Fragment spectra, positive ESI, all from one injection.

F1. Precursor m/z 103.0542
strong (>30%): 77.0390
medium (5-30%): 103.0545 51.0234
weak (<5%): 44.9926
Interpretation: The ion is C8H7+.
Peaks:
- 51.0234 C4H3+
- 77.0390 C6H5+
- 103.0545 precursor

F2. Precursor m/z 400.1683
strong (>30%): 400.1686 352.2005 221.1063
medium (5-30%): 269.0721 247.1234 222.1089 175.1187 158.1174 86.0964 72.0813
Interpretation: [M+H]+ of C21H25N3O3S: Quetiapine Sulfoxide, [O-][S+]1c2ccccc2N=C(N2CCN(CCOCCO)CC2)c2ccccc21.
Peaks:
- 72.0813 C4H10N+
- 86.0964 C5H12N+
- 158.1174 C8H16NO2+
- 221.1063 C15H13N2+
- 247.1234 C17H15N2+
- 269.0721 C15H13N2OS+
- 352.2005 C21H26N3O2+
- 400.1686 precursor
Structure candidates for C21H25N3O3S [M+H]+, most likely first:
- Quetiapine Sulfoxide, [O-][S+]1c2ccccc2N=C(N2CCN(CCOCCO)CC2)c2ccccc21: 91%
- other: 9%

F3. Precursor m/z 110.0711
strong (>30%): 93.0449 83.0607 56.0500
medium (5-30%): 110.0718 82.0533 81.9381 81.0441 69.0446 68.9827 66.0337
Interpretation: The ion is C5H8N3+.
Peaks:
- 56.0500 C3H6N+
- 66.0337 C4H4N+
- 69.0446 C3H5N2+
- 81.0441 C4H5N2+
- 83.0607 C4H7N2+
- 93.0449 C5H5N2+
- 110.0718 precursor

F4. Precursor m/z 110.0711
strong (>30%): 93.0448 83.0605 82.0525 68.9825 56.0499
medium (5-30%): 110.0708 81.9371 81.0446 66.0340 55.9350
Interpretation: Ion C5H8N3+, likely [M+H]+ of C5H7N3; structure open.
Peaks:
- 56.0499 C3H6N+
- 66.0340 C4H4N+
- 81.0446 C4H5N2+
- 83.0605 C4H7N2+
- 93.0448 C5H5N2+
- 110.0708 precursor
Structure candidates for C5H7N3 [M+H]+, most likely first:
- 2-(1H-imidazol-5-yl)ethenamine, NC=Cc1cnc[nH]1: 13%
- 3,4-diaminopyridine, N=c1cc[nH]cc1N: 5%
- other: 82%

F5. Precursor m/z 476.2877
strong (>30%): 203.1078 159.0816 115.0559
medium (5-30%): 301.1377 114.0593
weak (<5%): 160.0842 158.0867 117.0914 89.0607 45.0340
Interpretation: Unassigned.

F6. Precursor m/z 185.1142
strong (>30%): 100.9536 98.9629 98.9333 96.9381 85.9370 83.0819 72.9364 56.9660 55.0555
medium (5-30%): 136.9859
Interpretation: Not annotated.

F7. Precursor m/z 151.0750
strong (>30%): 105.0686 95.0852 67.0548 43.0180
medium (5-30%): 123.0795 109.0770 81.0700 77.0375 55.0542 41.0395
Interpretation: The ion is C9H11O2+.
Peaks:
- 41.0395 C3H5+
- 43.0180 C2H3O+
- 55.0542 C4H7+
- 67.0548 C5H7+
- 77.0375 C6H5+
- 81.0700 C6H9+
- 95.0852 C7H11+
- 105.0686 C8H9+
- 123.0795 C8H11O+

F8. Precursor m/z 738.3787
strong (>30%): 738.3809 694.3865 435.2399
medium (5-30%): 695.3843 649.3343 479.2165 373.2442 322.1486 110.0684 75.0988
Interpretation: No confident match or formula.

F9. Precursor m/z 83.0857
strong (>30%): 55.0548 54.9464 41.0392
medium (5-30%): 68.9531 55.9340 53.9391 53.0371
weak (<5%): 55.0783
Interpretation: The ion is C6H11+.
Peaks:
- 41.0392 C3H5+
- 55.0548 C4H7+

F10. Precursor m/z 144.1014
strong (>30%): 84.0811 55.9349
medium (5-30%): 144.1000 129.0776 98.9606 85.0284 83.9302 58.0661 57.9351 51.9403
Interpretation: The ion is C7H14NO2+.
Peaks:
- 58.0661 C3H8N+
- 84.0811 C5H10N+
- 85.0284 C4H5O2+
- 144.1000 precursor

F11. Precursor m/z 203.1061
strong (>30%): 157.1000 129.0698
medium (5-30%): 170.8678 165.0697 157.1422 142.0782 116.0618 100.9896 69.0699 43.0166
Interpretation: The ion is C13H15O2+.
Peaks:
- 43.0166 C2H3O+
- 69.0699 C5H9+
- 129.0698 C10H9+
- 142.0782 C11H10+•
- 157.1000 C12H13+

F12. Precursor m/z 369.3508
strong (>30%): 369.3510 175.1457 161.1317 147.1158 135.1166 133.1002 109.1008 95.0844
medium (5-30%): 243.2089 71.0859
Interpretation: Precursor ion composition C27H45+; no structure assigned.
Peaks:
- 71.0859 C5H11+
- 95.0844 C7H11+
- 109.1008 C8H13+
- 133.1002 C10H13+
- 135.1166 C10H15+
- 147.1158 C11H15+
- 161.1317 C12H17+
- 243.2089 C18H27+
- 369.3510 precursor

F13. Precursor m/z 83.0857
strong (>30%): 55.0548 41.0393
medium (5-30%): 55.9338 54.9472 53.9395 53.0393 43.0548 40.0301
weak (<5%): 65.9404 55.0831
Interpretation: The ion is C6H11+.
Peaks:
- 41.0393 C3H5+
- 43.0548 C3H7+
- 53.0393 C4H5+
- 55.0548 C4H7+

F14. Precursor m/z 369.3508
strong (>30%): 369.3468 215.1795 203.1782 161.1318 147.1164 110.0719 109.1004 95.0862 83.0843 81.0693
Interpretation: Not annotated.

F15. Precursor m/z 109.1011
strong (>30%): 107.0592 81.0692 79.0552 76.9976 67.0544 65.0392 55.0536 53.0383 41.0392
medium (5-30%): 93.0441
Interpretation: The ion is C8H13+.
Peaks:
- 41.0392 C3H5+
- 53.0383 C4H5+
- 55.0536 C4H7+
- 65.0392 C5H5+
- 67.0544 C5H7+
- 79.0552 C6H7+
- 81.0692 C6H9+

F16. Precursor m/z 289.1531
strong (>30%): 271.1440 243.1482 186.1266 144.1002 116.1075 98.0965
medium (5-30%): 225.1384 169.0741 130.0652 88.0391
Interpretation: Ion C16H21N2O3+, likely [M+H]+ of C16H20N2O3; structure open.
Peaks:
- 88.0391 C3H6NO2+
- 98.0965 C6H12N+
- 116.1075 C6H14NO+
- 130.0652 C9H8N+
- 169.0741 C8H11NO3+•
- 186.1266 C13H16N+
- 225.1384 C15H17N2+
- 243.1482 C15H19N2O+
- 271.1440 C16H19N2O2+
Structure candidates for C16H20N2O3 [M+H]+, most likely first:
- CCC(C)C(NCC(=O)c1c[nH]c2ccccc12)C(=O)O (in silico): 15%
- other: 85%

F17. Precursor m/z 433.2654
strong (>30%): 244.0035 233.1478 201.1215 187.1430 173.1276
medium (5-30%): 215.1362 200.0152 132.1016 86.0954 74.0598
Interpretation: Ion C19H37N4O7+, likely [M+H]+ of C19H36N4O7; structure open.
Peaks:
- 74.0598 C3H8NO+
- 86.0954 C5H12N+
- 132.1016 C6H14NO2+
- 173.1276 C8H17N2O2+
- 187.1430 C9H19N2O2+
- 201.1215 C9H17N2O3+
- 233.1478 C10H21N2O4+

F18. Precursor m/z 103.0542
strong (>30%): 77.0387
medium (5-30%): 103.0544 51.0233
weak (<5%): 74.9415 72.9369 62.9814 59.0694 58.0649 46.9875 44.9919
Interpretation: The ion is C8H7+.
Peaks:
- 51.0233 C4H3+
- 77.0387 C6H5+
- 103.0544 precursor

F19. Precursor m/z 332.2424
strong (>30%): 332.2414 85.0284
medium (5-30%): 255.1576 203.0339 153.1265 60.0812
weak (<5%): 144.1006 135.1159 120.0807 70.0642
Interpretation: Fragments are those of a acylcarnitine. Mass fits CAR 10:0;O, C17H33NO5, as [M+H]+. The places of the oxygens and of any double bond are not determined.
Peaks:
- 60.0812 C3H10N+
- 85.0284 C4H5O2+
- 120.0807 C8H10N+
- 135.1159 C10H15+
- 153.1265 C10H17O+
- 255.1576 C14H23O4+
- 332.2414 precursor

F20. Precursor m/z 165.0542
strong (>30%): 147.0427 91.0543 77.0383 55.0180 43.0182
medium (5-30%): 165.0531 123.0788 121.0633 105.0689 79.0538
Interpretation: The ion is C9H9O3+.
Peaks:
- 43.0182 C2H3O+
- 55.0180 C3H3O+
- 77.0383 C6H5+
- 79.0538 C6H7+
- 91.0543 C7H7+
- 121.0633 C8H9O+
- 147.0427 C9H7O2+
- 165.0531 precursor

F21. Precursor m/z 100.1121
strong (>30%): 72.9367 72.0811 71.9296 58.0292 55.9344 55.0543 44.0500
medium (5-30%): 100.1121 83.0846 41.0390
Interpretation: Ion C6H14N+, likely [M+H]+ of C6H13N; structure open.
Peaks:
- 41.0390 C3H5+
- 44.0500 C2H6N+
- 55.0543 C4H7+
- 72.0811 C4H10N+
- 83.0846 C6H11+
- 100.1121 precursor
Structure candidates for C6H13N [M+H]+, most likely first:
- CC1CCCCN1: 23%
- 4-Methylpiperidine, CC1CCNCC1: 6%
- Hexamethyleneimine, C1CCCNCC1: 5%
- Cyclohexylamine, NC1CCCCC1: 5%
- other: 61%

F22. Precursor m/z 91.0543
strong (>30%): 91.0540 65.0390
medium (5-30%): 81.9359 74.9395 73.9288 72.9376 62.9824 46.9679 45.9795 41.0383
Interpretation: The ion is C7H7+. May be an in-source fragment.
Peaks:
- 41.0383 C3H5+
- 65.0390 C5H5+
- 91.0540 precursor

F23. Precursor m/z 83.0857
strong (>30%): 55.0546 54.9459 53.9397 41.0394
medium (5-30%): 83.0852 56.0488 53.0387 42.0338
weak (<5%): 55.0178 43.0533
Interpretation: The ion is C6H11+.
Peaks:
- 41.0394 C3H5+
- 53.0387 C4H5+
- 55.0546 C4H7+
- 83.0852 precursor

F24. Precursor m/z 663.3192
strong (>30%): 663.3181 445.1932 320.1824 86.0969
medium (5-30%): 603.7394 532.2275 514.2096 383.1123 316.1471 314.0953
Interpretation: Unknown.

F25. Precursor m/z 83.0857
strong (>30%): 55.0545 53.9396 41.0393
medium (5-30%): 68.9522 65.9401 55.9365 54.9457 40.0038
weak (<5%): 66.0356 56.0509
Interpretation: The ion is C6H11+.
Peaks:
- 41.0393 C3H5+
- 55.0545 C4H7+

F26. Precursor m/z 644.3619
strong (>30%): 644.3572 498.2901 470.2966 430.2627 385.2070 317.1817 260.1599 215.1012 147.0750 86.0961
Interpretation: Ion C28H50N7O10+, likely [M+H]+ of C28H49N7O10; structure open.
Peaks:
- 86.0961 C5H12N+
- 215.1012 C9H15N2O4+
- 317.1817 C13H25N4O5+
- 644.3572 precursor

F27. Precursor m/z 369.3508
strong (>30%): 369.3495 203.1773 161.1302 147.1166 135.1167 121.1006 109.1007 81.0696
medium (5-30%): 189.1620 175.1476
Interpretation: The ion is C27H45+. Likely class: Steroids and steroid derivatives.
Peaks:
- 81.0696 C6H9+
- 109.1007 C8H13+
- 121.1006 C9H13+
- 135.1167 C10H15+
- 147.1166 C11H15+
- 175.1476 C13H19+
- 189.1620 C14H21+
- 369.3495 precursor

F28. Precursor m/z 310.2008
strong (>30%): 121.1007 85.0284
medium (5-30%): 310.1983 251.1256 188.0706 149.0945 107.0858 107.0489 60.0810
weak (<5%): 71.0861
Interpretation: [M+H]+ of CAR 10:3, C17H27NO4 (rule-based lipid annotation).
Peaks:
- 60.0810 C3H10N+
- 85.0284 C4H5O2+
- 107.0489 C7H7O+
- 107.0858 C8H11+
- 121.1007 C9H13+
- 149.0945 C10H13O+
- 251.1256 C14H19O4+
- 310.1983 precursor

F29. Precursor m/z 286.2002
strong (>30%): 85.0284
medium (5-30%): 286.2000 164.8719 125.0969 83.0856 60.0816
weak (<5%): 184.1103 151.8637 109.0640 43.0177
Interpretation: [M+H]+ of CAR 8:1, C15H27NO4 (rule-based lipid annotation). Double-bond position and branching are not determined.
Peaks:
- 43.0177 C2H3O+
- 60.0816 C3H10N+
- 83.0856 C6H11+
- 85.0284 C4H5O2+
- 109.0640 C7H9O+
- 125.0969 C8H13O+
- 286.2000 precursor

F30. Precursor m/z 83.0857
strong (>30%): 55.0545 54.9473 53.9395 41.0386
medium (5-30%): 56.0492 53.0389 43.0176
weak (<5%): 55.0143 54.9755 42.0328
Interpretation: The ion is C6H11+.
Peaks:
- 41.0386 C3H5+
- 53.0389 C4H5+
- 55.0545 C4H7+

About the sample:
Species: Homo sapiens
Mass spectrometer: 6545 Q-TOF LC/MS
Project: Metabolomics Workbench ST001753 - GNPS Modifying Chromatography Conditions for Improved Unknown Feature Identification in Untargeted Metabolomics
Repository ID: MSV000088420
